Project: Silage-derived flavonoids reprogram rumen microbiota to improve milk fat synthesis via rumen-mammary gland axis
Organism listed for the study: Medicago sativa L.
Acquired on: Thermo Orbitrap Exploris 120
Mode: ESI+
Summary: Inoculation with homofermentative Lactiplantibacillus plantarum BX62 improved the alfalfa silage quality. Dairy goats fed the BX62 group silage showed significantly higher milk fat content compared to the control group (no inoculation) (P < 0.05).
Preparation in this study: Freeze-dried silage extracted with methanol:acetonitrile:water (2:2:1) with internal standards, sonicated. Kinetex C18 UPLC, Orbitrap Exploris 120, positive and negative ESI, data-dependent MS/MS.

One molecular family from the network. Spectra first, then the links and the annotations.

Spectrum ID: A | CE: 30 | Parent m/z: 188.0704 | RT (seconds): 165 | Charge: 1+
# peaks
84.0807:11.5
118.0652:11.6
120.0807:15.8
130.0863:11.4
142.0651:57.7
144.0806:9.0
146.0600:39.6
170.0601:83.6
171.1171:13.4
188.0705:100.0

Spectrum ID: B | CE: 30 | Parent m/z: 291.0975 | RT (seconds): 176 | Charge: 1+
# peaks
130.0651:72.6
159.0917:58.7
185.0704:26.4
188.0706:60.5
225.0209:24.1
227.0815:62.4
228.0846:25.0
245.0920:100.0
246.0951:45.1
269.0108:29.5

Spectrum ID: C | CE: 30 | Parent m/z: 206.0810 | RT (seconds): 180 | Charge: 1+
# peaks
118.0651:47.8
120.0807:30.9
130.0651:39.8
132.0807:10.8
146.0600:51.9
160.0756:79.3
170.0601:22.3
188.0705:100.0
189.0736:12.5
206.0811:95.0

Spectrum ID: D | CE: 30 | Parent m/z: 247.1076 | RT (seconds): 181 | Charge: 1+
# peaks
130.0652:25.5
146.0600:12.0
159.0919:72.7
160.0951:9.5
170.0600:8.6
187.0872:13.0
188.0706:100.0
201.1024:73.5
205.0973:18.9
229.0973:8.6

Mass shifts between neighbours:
D vs C: delta m/z 41.0266, +C2H3N
B vs D: delta m/z 43.9899, +CO2
C vs A: delta m/z 18.0105, +H2O

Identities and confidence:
D: [M+H]+ of N-Acetyltryptophan (C13H14N2O3); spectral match. c1ccc2c(CC(NC(C)=O)C(=O)O)c[nH]c2c1
C: Formula C11H11NO3, ion [M+H]+. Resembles Indolelactic acid (O=C(O)C(O)Cc1c[nH]c2ccccc12) but not peak for peak; possibly an isomer.
B: Ion formula C14H15N2O5+; adduct and structure open. (p = 1.00)
A: Ion formula C11H10NO2+; adduct and structure open. Possibly formed in the source.
